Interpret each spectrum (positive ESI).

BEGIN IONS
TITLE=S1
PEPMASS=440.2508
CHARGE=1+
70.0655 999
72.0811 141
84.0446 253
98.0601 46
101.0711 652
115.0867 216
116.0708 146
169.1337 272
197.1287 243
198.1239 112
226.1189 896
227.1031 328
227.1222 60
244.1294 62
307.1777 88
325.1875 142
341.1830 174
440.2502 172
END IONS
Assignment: C20H34N5O6+; most likely C20H33N5O6 as [M+H]+. No structure assigned. Retention time: 51 s.
Peak assignments: 440.2502 C20H34N5O6+ precursor; 341.1830 C15H25N4O5+ loss of C5H9NO; 325.1875 C15H25N4O4+; 244.1294 C10H18N3O4+; 227.1031 C10H15N2O4+; 226.1189 C10H16N3O3+; 198.1239 C9H16N3O2+; 197.1287 C10H17N2O2+; 169.1337 C9H17N2O+; 116.0708 C5H10NO2+; 115.0867 C5H11N2O+; 101.0711 C4H9N2O+; 98.0601 C5H8NO+; 84.0446 C4H6NO+; 72.0811 C4H10N+; 70.0655 C4H8N+
Ranked candidates for C20H33N5O6 [M+H]+: CC(C)C(N)C(=O)N1CCCC1C(=O)NC(CCC(N)=O)C(=O)N1CCCC1C(=O)O (in silico) (20%); other (80%)

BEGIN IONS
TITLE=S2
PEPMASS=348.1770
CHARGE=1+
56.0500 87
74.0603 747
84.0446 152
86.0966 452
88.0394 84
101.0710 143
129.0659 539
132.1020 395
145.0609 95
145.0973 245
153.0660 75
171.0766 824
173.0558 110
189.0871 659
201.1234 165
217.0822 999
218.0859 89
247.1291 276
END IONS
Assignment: Composition C14H26N3O7+; not identified further. Retention time: 52 s.
Peak assignments: 247.1291 C10H19N2O5+; 217.0822 C8H13N2O5+; 201.1234 C9H17N2O3+; 189.0871 C7H13N2O4+; 173.0558 C6H9N2O4+; 171.0766 C7H11N2O3+; 153.0660 C7H9N2O2+; 145.0973 C6H13N2O2+; 145.0609 C5H9N2O3+; 132.1020 C6H14NO2+; 129.0659 C5H9N2O2+; 101.0710 C4H9N2O+; 88.0394 C3H6NO2+; 86.0966 C5H12N+; 84.0446 C4H6NO+; 74.0603 C3H8NO+; 56.0500 C3H6N+

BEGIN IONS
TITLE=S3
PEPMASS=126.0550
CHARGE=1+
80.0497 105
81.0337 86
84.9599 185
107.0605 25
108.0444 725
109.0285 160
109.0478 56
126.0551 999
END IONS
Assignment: C6H8NO2+; most likely C6H7NO2 as [M+H]+. No structure assigned. Retention time: 54 s.
Peak assignments: 126.0551 C6H8NO2+ precursor; 109.0285 C6H5O2+ loss of NH3; 108.0444 C6H6NO+ loss of H2O; 81.0337 C5H5O+ loss of CH3NO; 80.0497 C5H6N+ loss of CH2O2
Ranked candidates for C6H7NO2 [M+H]+: 4-aminobenzene-1,3-diol, Nc1ccc(O)cc1O (6%); 4-Aminocatechol, Nc1ccc(O)c(O)c1 (6%); 3-aminobenzene-1,2-diol, Nc1cccc(O)c1O (6%); 2-aminobenzene-1,3-diol, Nc1c(O)cccc1O (5%); aminohydroquinone, Nc1cc(O)ccc1O (4%); other (73%)

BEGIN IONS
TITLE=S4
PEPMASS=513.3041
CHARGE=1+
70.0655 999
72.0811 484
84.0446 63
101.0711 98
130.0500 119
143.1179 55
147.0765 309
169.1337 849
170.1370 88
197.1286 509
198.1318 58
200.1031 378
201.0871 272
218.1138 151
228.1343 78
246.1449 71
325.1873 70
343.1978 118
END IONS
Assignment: C23H41N6O7+; most likely C23H40N6O7 as [M+H]+. No structure assigned. Retention time: 55 s.
Peak assignments: 343.1978 C15H27N4O5+; 325.1873 C15H25N4O4+; 246.1449 C10H20N3O4+; 228.1343 C10H18N3O3+; 218.1138 C8H16N3O4+; 201.0871 C8H13N2O4+; 200.1031 C8H14N3O3+; 197.1286 C10H17N2O2+; 169.1337 C9H17N2O+; 147.0765 C5H11N2O3+; 143.1179 C7H15N2O+; 130.0500 C5H8NO3+; 101.0711 C4H9N2O+; 84.0446 C4H6NO+; 72.0811 C4H10N+; 70.0655 C4H8N+
Ranked candidates for C23H40N6O7 [M+H]+: CC(NC(=O)C(CCC(N)=O)NC(=O)C(NC(=O)C1CCCN1C(=O)C(N)C(C)C)C(C)C)C(=O)O (in silico) (18%); other (82%)

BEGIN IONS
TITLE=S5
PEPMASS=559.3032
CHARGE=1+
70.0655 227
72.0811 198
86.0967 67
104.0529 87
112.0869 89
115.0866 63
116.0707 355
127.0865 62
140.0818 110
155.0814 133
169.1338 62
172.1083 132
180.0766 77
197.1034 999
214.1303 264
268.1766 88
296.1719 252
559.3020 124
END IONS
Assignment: C23H43N8O6S+; most likely C23H42N8O6S as [M+H]+. No structure assigned. Likely class: Carboxylic acids and derivatives. Retention time: 55 s.
Peak assignments: 559.3020 C23H43N8O6S+ precursor; 296.1719 C13H22N5O3+; 214.1303 C8H16N5O2+; 197.1034 C8H13N4O2+; 180.0766 C8H10N3O2+; 172.1083 C7H14N3O2+; 169.1338 C9H17N2O+; 155.0814 C7H11N2O2+; 140.0818 C6H10N3O+; 127.0865 C6H11N2O+; 116.0707 C5H10NO2+; 115.0866 C5H11N2O+; 112.0869 C5H10N3+; 104.0529 C4H10NS+; 86.0967 C5H12N+; 72.0811 C4H10N+; 70.0655 C4H8N+

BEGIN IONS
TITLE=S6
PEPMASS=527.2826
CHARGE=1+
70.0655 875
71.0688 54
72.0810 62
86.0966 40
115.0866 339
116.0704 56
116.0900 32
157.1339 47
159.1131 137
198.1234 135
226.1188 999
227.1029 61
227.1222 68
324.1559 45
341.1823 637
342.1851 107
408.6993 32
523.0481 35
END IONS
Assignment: C23H39N6O8+; most likely C23H38N6O8 as [M+H]+. No structure assigned. Retention time: 56 s.
Peak assignments: 341.1823 C15H25N4O5+; 324.1559 C15H22N3O5+; 227.1029 C10H15N2O4+; 226.1188 C10H16N3O3+; 198.1234 C9H16N3O2+; 159.1131 C7H15N2O2+; 157.1339 C8H17N2O+; 116.0704 C5H10NO2+; 115.0866 C5H11N2O+; 86.0966 C5H12N+; 72.0810 C4H10N+; 70.0655 C4H8N+
Ranked candidates for C23H38N6O8 [M+H]+: CC(C)C(NC(=O)C(N)CO)C(=O)N1CCCC1C(=O)NC(CCC(N)=O)C(=O)N1CCCC1C(=O)O (in silico) (16%); other (84%)

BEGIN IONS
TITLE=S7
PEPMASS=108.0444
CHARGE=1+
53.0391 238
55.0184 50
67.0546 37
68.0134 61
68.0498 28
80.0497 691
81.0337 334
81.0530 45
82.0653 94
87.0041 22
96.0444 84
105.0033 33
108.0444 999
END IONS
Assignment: Composition C6H6NO+; not identified further. Retention time: 58 s.
Peak assignments: 108.0444 C6H6NO+ precursor; 81.0337 C5H5O+ loss of HCN; 80.0497 C5H6N+ loss of CO; 68.0134 C3H2NO+ loss of C3H4; 55.0184 C3H3O+ loss of C3H3N; 53.0391 C4H5+ loss of C2HNO
Ranked candidates: 3-amino-4-hydroxycyclohexa-2,5-dien-1-one, NC1=CC(=O)C=CC1O as [M+H-H2O]+ (9%); Pyridine-3-carbaldehyde, O=Cc1cccnc1 as [M+H]+ (5%); other (86%)

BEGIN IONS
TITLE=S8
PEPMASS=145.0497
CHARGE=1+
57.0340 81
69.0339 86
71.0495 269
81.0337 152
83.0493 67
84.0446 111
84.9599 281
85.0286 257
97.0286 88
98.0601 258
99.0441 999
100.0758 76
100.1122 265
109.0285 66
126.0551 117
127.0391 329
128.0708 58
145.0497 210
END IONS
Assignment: Composition C6H9O4+; not identified further. May be an in-source fragment. Retention time: 63 s.
Peak assignments: 145.0497 C6H9O4+ precursor; 127.0391 C6H7O3+ loss of H2O; 109.0285 C6H5O2+ loss of 2 H2O; 99.0441 C5H7O2+ loss of CH2O2; 97.0286 C5H5O2+ loss of CH4O2; 85.0286 C4H5O2+ loss of C2H4O2; 83.0493 C5H7O+ loss of CH2O3; 81.0337 C5H5O+ loss of CH2O2 + H2O; 71.0495 C4H7O+ loss of C2H2O3; 69.0339 C4H5O+ loss of C2H4O3; 57.0340 C3H5O+ loss of C3H4O3

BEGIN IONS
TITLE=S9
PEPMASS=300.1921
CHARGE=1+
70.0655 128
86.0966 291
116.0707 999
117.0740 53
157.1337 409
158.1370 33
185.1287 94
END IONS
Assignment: C14H26N3O4+; most likely C14H25N3O4 as [M+H]+. No structure assigned. Likely class: Carboxylic acids and derivatives. Retention time: 64 s.
Peak assignments: 185.1287 C9H17N2O2+; 157.1337 C8H17N2O+; 116.0707 C5H10NO2+; 86.0966 C5H12N+; 70.0655 C4H8N+
Ranked candidates for C14H25N3O4 [M+H]+: Ala-Ile-Pro, CCC(C)C(NC(=O)C(C)N)C(=O)N1CCCC1C(=O)O (11%); Ala-Leu-Pro, CC(C)CC(NC(=O)C(C)N)C(=O)N1CCCC1C(=O)O (9%); other (80%)

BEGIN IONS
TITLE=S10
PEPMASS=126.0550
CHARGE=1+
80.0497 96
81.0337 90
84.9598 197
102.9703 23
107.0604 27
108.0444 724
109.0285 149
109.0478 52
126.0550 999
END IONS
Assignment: Composition C6H8NO2+; not identified further. Retention time: 65 s.
Peak assignments: 126.0550 C6H8NO2+ precursor; 109.0285 C6H5O2+ loss of NH3; 108.0444 C6H6NO+ loss of H2O; 81.0337 C5H5O+ loss of CH3NO; 80.0497 C5H6N+ loss of CH2O2

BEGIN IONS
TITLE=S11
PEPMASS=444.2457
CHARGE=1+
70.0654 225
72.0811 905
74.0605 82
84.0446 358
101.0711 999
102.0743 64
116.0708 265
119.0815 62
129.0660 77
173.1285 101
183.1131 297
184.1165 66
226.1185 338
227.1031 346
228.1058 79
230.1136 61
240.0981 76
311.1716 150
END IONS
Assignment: C19H34N5O7+; most likely C19H33N5O7 as [M+H]+. No structure assigned. Retention time: 65 s.
Peak assignments: 311.1716 C14H23N4O4+; 240.0981 C10H14N3O4+; 230.1136 C9H16N3O4+; 227.1031 C10H15N2O4+; 226.1185 C10H16N3O3+; 183.1131 C9H15N2O2+; 173.1285 C8H17N2O2+; 129.0660 C5H9N2O2+; 119.0815 C4H11N2O2+; 116.0708 C5H10NO2+; 101.0711 C4H9N2O+; 84.0446 C4H6NO+; 74.0605 C3H8NO+; 72.0811 C4H10N+; 70.0654 C4H8N+
Ranked candidates for C19H33N5O7 [M+H]+: CC(C)C(N)C(=O)NC(C(=O)NC(CCC(N)=O)C(=O)N1CCCC1C(=O)O)C(C)O (in silico) (12%); other (88%)

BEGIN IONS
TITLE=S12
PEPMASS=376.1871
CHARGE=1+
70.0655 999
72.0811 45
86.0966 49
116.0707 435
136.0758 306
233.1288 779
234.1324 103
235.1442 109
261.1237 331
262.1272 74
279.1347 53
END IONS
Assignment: C19H26N3O5+; most likely C19H25N3O5 as [M+H]+. No structure assigned. Retention time: 66 s.
Peak assignments: 279.1347 C14H19N2O4+ loss of C5H7NO; 261.1237 C14H17N2O3+; 235.1442 C13H19N2O2+; 233.1288 C13H17N2O2+; 136.0758 C8H10NO+; 116.0707 C5H10NO2+; 86.0966 C5H12N+; 72.0811 C4H10N+; 70.0655 C4H8N+
Ranked candidates for C19H25N3O5 [M+H]+: Pro-Tyr-Pro, O=C(NC(Cc1ccc(O)cc1)C(=O)N1CCCC1C(=O)O)C1CCCN1 (46%); Tyr-Pro-Pro, NC(Cc1ccc(O)cc1)C(=O)N1CCCC1C(=O)N1CCCC1C(=O)O (6%); other (48%)

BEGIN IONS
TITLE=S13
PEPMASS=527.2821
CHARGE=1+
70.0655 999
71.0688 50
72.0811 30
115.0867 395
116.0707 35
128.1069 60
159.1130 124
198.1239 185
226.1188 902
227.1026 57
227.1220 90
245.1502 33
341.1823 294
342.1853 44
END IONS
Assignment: C23H39N6O8+; most likely C23H38N6O8 as [M+H]+. No structure assigned. Retention time: 67 s.
Peak assignments: 341.1823 C15H25N4O5+; 227.1026 C10H15N2O4+; 226.1188 C10H16N3O3+; 198.1239 C9H16N3O2+; 159.1130 C7H15N2O2+; 128.1069 C7H14NO+; 115.0867 C5H11N2O+; 70.0655 C4H8N+
Ranked candidates for C23H38N6O8 [M+H]+: CC(C)C(NC(=O)C(N)CO)C(=O)N1CCCC1C(=O)NC(CCC(N)=O)C(=O)N1CCCC1C(=O)O (in silico) (16%); other (84%)

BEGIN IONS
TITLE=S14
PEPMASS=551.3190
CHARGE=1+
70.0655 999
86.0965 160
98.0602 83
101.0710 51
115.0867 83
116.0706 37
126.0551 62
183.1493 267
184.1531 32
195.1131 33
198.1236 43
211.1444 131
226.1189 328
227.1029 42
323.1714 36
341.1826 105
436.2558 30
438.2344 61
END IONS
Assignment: C26H43N6O7+; most likely C26H42N6O7 as [M+H]+. No structure assigned. Retention time: 70 s.
Peak assignments: 438.2344 C20H32N5O6+; 341.1826 C15H25N4O5+; 227.1029 C10H15N2O4+; 226.1189 C10H16N3O3+; 211.1444 C11H19N2O2+; 198.1236 C9H16N3O2+; 183.1493 C10H19N2O+; 126.0551 C6H8NO2+; 115.0867 C5H11N2O+; 101.0710 C4H9N2O+; 98.0602 C5H8NO+; 86.0965 C5H12N+; 70.0655 C4H8N+

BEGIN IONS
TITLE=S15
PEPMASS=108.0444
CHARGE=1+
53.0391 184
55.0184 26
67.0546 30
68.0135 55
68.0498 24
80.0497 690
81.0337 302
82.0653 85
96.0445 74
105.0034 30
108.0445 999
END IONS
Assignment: Composition C6H6NO+; not identified further. Retention time: 71 s.
Peak assignments: 108.0445 C6H6NO+ precursor; 81.0337 C5H5O+ loss of HCN; 80.0497 C5H6N+ loss of CO; 68.0135 C3H2NO+ loss of C3H4; 53.0391 C4H5+ loss of C2HNO
Ranked candidates: 3-amino-4-hydroxycyclohexa-2,5-dien-1-one, NC1=CC(=O)C=CC1O as [M+H-H2O]+ (9%); Pyridine-3-carbaldehyde, O=Cc1cccnc1 as [M+H]+ (5%); other (86%)

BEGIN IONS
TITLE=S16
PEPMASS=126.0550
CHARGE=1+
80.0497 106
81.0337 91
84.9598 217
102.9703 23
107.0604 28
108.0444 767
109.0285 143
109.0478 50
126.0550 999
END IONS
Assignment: Composition C6H8NO2+; not identified further. May be an in-source fragment. Retention time: 75 s.
Peak assignments: 126.0550 C6H8NO2+ precursor; 109.0285 C6H5O2+ loss of NH3; 108.0444 C6H6NO+ loss of H2O; 81.0337 C5H5O+ loss of CH3NO; 80.0497 C5H6N+ loss of CH2O2

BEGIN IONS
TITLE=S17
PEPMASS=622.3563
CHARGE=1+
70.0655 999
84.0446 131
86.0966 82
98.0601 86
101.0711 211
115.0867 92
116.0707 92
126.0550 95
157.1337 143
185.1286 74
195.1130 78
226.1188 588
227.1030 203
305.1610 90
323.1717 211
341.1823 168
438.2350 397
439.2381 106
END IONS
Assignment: C29H48N7O8+; most likely C29H47N7O8 as [M+H]+. No structure assigned. Retention time: 81 s.
Peak assignments: 438.2350 C20H32N5O6+; 341.1823 C15H25N4O5+; 323.1717 C15H23N4O4+; 305.1610 C15H21N4O3+; 227.1030 C10H15N2O4+; 226.1188 C10H16N3O3+; 195.1130 C10H15N2O2+; 185.1286 C9H17N2O2+; 157.1337 C8H17N2O+; 126.0550 C6H8NO2+; 116.0707 C5H10NO2+; 115.0867 C5H11N2O+; 101.0711 C4H9N2O+; 98.0601 C5H8NO+; 86.0966 C5H12N+; 84.0446 C4H6NO+; 70.0655 C4H8N+

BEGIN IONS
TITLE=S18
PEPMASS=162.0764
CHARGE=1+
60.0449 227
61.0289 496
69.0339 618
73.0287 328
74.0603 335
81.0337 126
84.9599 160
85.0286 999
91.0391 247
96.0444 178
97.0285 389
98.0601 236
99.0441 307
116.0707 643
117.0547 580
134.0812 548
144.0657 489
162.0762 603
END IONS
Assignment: Composition C6H12NO4+; not identified further. Retention time: 85 s.
Peak assignments: 162.0762 C6H12NO4+ precursor; 144.0657 C6H10NO3+ loss of H2O; 134.0812 C5H12NO3+ loss of CO; 117.0547 C5H9O3+ loss of CH3NO; 116.0707 C5H10NO2+ loss of CH2O2; 99.0441 C5H7O2+ loss of CH5NO2; 98.0601 C5H8NO+ loss of CH2O2 + H2O; 97.0285 C5H5O2+ loss of CH7NO2; 96.0444 C5H6NO+ loss of CH6O3; 91.0391 C3H7O3+ loss of C3H5NO; 85.0286 C4H5O2+ loss of C2H7NO2; 81.0337 C5H5O+ loss of CH7NO3; 74.0603 C3H8NO+ loss of C3H4O3; 73.0287 C3H5O2+ loss of C3H7NO2; 69.0339 C4H5O+ loss of C2H7NO3; 61.0289 C2H5O2+; 60.0449 C2H6NO+

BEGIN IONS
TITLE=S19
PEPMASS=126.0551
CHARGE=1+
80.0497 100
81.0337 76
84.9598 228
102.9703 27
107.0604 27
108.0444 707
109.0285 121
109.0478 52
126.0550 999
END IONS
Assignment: C6H8NO2+; most likely C6H7NO2 as [M+H]+. No structure assigned. Retention time: 86 s.
Peak assignments: 126.0550 C6H8NO2+ precursor; 109.0285 C6H5O2+ loss of NH3; 108.0444 C6H6NO+ loss of H2O; 81.0337 C5H5O+ loss of CH3NO; 80.0497 C5H6N+ loss of CH2O2
Ranked candidates for C6H7NO2 [M+H]+: 4-aminobenzene-1,3-diol, Nc1ccc(O)cc1O (6%); 4-Aminocatechol, Nc1ccc(O)c(O)c1 (6%); 3-aminobenzene-1,2-diol, Nc1cccc(O)c1O (6%); 2-aminobenzene-1,3-diol, Nc1c(O)cccc1O (5%); aminohydroquinone, Nc1cc(O)ccc1O (4%); other (73%)

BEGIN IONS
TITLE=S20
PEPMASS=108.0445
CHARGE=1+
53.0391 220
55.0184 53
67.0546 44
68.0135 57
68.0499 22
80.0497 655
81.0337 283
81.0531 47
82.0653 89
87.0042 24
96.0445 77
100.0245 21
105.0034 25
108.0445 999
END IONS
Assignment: Composition C6H6NO+; not identified further. Retention time: 86 s.
Peak assignments: 108.0445 C6H6NO+ precursor; 81.0337 C5H5O+ loss of HCN; 80.0497 C5H6N+ loss of CO; 68.0135 C3H2NO+ loss of C3H4; 55.0184 C3H3O+ loss of C3H3N; 53.0391 C4H5+ loss of C2HNO
Ranked candidates: 3-amino-4-hydroxycyclohexa-2,5-dien-1-one, NC1=CC(=O)C=CC1O as [M+H-H2O]+ (9%); Pyridine-3-carbaldehyde, O=Cc1cccnc1 as [M+H]+ (5%); other (86%)

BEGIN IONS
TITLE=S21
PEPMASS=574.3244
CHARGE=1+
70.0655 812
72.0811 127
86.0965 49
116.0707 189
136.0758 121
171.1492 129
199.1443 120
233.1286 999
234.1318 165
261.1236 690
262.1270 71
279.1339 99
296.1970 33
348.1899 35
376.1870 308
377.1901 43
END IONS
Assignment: C29H44N5O7+; most likely C29H43N5O7 as [M+H]+. No structure assigned. Likely class: Polypeptides. Retention time: 88 s.
Peak assignments: 376.1870 C19H26N3O5+; 279.1339 C14H19N2O4+; 261.1236 C14H17N2O3+; 233.1286 C13H17N2O2+; 199.1443 C10H19N2O2+; 171.1492 C9H19N2O+; 136.0758 C8H10NO+; 116.0707 C5H10NO2+; 86.0965 C5H12N+; 72.0811 C4H10N+; 70.0655 C4H8N+
Ranked candidates for C29H43N5O7 [M+H]+: CC(C)C(N)C(=O)NC(C(=O)N1CCCC1C(=O)NC(Cc1ccc(O)cc1)C(=O)N1CCCC1C(=O)O)C(C)C (in silico) (16%); other (84%)

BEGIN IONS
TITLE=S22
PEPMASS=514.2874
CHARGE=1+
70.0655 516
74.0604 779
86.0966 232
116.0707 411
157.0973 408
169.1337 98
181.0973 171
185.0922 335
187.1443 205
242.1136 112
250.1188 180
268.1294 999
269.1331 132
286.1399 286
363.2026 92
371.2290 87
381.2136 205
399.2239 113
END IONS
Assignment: C23H40N5O8+; most likely C23H39N5O8 as [M+H]+. No structure assigned. Likely class: Polypeptides. Retention time: 90 s.
Peak assignments: 399.2239 C18H31N4O6+; 381.2136 C18H29N4O5+; 371.2290 C17H31N4O5+; 286.1399 C12H20N3O5+; 268.1294 C12H18N3O4+; 250.1188 C12H16N3O3+; 242.1136 C10H16N3O4+; 187.1443 C9H19N2O2+; 185.0922 C8H13N2O3+; 181.0973 C9H13N2O2+; 169.1337 C9H17N2O+; 157.0973 C7H13N2O2+; 116.0707 C5H10NO2+; 86.0966 C5H12N+; 74.0604 C3H8NO+; 70.0655 C4H8N+

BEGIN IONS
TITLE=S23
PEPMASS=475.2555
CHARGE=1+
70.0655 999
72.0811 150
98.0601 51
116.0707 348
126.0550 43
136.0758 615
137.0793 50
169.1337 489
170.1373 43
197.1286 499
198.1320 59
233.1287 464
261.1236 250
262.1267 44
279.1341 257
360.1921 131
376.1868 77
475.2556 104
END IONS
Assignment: C24H35N4O6+; most likely C24H34N4O6 as [M+H]+. No structure assigned. Retention time: 90 s.
Peak assignments: 475.2556 C24H35N4O6+ precursor; 376.1868 C19H26N3O5+ loss of C5H9NO; 360.1921 C19H26N3O4+; 279.1341 C14H19N2O4+; 261.1236 C14H17N2O3+; 233.1287 C13H17N2O2+; 197.1286 C10H17N2O2+; 169.1337 C9H17N2O+; 136.0758 C8H10NO+; 126.0550 C6H8NO2+; 116.0707 C5H10NO2+; 98.0601 C5H8NO+; 72.0811 C4H10N+; 70.0655 C4H8N+
Ranked candidates for C24H34N4O6 [M+H]+: CC(C)C(N)C(=O)N1CCCC1C(=O)NC(Cc1ccc(O)cc1)C(=O)N1CCCC1C(=O)O (in silico) (22%); other (78%)

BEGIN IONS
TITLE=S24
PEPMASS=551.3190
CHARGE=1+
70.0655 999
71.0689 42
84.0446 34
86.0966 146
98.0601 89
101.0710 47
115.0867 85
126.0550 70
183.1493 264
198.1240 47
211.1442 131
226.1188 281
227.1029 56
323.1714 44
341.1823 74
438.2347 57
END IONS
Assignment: C26H43N6O7+; most likely C26H42N6O7 as [M+H]+. No structure assigned. Likely class: Polypeptides. Retention time: 91 s.
Peak assignments: 438.2347 C20H32N5O6+; 341.1823 C15H25N4O5+; 323.1714 C15H23N4O4+; 227.1029 C10H15N2O4+; 226.1188 C10H16N3O3+; 211.1442 C11H19N2O2+; 198.1240 C9H16N3O2+; 183.1493 C10H19N2O+; 126.0550 C6H8NO2+; 115.0867 C5H11N2O+; 101.0710 C4H9N2O+; 98.0601 C5H8NO+; 86.0966 C5H12N+; 70.0655 C4H8N+

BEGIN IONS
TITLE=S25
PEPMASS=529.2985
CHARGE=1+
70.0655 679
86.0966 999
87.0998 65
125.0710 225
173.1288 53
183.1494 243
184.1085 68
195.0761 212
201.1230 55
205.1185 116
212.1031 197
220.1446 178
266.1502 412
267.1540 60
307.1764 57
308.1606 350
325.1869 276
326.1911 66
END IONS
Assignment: C23H41N6O8+; most likely C23H40N6O8 as [M+H]+. No structure assigned. Retention time: 94 s.
Peak assignments: 308.1606 C15H22N3O4+; 307.1764 C15H23N4O3+; 266.1502 C13H20N3O3+; 220.1446 C12H18N3O+; 212.1031 C9H14N3O3+; 205.1185 C8H17N2O4+; 201.1230 C9H17N2O3+; 195.0761 C9H11N2O3+; 184.1085 C8H14N3O2+; 183.1494 C10H19N2O+; 173.1288 C8H17N2O2+; 125.0710 C6H9N2O+; 86.0966 C5H12N+; 70.0655 C4H8N+
Ranked candidates for C23H40N6O8 [M+H]+: CCC(C)C(NC(=O)C1CCCN1C(=O)C(N)CC(N)=O)C(=O)NC(CO)C(=O)NC(C(=O)O)C(C)C (in silico) (10%); other (90%)

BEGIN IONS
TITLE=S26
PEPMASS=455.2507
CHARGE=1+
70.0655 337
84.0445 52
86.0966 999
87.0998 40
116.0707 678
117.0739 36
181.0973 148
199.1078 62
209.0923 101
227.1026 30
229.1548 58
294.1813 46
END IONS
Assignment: C21H35N4O7+; most likely C21H34N4O7 as [M+H]+. No structure assigned. Likely class: Polypeptides. Retention time: 94 s.
Peak assignments: 294.1813 C15H24N3O3+; 229.1548 C11H21N2O3+; 209.0923 C10H13N2O3+; 199.1078 C9H15N2O3+; 181.0973 C9H13N2O2+; 116.0707 C5H10NO2+; 86.0966 C5H12N+; 84.0445 C4H6NO+; 70.0655 C4H8N+
Ranked candidates for C21H34N4O7 [M+H]+: CCC(C)C(NC(=O)C1CCCN1C(=O)C(N)CCC(=O)O)C(=O)N1CCCC1C(=O)O (in silico) (15%); other (85%)

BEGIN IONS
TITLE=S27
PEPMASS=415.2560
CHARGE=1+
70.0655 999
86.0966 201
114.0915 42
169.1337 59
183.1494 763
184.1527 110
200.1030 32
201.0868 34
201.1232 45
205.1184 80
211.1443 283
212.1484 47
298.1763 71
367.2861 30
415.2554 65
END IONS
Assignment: C19H35N4O6+; most likely C19H34N4O6 as [M+H]+. No structure assigned. Likely class: Polypeptides. Retention time: 94 s.
Peak assignments: 415.2554 C19H35N4O6+ precursor; 298.1763 C14H24N3O4+; 211.1443 C11H19N2O2+; 205.1184 C8H17N2O4+; 201.1232 C9H17N2O3+; 183.1494 C10H19N2O+; 169.1337 C9H17N2O+; 114.0915 C6H12NO+; 86.0966 C5H12N+; 70.0655 C4H8N+
Ranked candidates for C19H34N4O6 [M+H]+: CCC(C)C(NC(=O)C1CCCN1)C(=O)NC(C(=O)NC(CO)C(=O)O)C(C)C (in silico) (12%); CC(C)CC(NC(=O)C1CCCN1)C(=O)NC(C(=O)NC(CO)C(=O)O)C(C)C (in silico) (5%); other (83%)

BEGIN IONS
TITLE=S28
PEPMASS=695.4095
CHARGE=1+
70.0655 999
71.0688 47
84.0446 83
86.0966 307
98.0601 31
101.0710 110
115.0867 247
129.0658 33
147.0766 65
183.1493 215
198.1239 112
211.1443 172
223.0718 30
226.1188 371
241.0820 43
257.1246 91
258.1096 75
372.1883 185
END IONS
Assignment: C32H55N8O9+; most likely C32H54N8O9 as [M+H]+. No structure assigned. Likely class: Polypeptides. Retention time: 95 s.
Peak assignments: 372.1883 C15H26N5O6+; 257.1246 C10H17N4O4+; 241.0820 C10H13N2O5+; 226.1188 C10H16N3O3+; 211.1443 C11H19N2O2+; 198.1239 C9H16N3O2+; 183.1493 C10H19N2O+; 147.0766 C5H11N2O3+; 115.0867 C5H11N2O+; 101.0710 C4H9N2O+; 86.0966 C5H12N+; 84.0446 C4H6NO+; 70.0655 C4H8N+

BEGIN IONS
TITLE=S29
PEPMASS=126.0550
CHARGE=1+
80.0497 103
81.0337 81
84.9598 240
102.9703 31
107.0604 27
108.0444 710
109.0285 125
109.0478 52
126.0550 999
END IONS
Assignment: C6H8NO2+; most likely C6H7NO2 as [M+H]+. No structure assigned. Retention time: 97 s.
Peak assignments: 126.0550 C6H8NO2+ precursor; 109.0285 C6H5O2+ loss of NH3; 108.0444 C6H6NO+ loss of H2O; 81.0337 C5H5O+ loss of CH3NO; 80.0497 C5H6N+ loss of CH2O2
Ranked candidates for C6H7NO2 [M+H]+: 4-aminobenzene-1,3-diol, Nc1ccc(O)cc1O (6%); 4-Aminocatechol, Nc1ccc(O)c(O)c1 (6%); 3-aminobenzene-1,2-diol, Nc1cccc(O)c1O (6%); 2-aminobenzene-1,3-diol, Nc1c(O)cccc1O (5%); aminohydroquinone, Nc1cc(O)ccc1O (4%); other (73%)

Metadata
Organism: Homo sapiens
Instrument: Q Exactive
Material: human milk
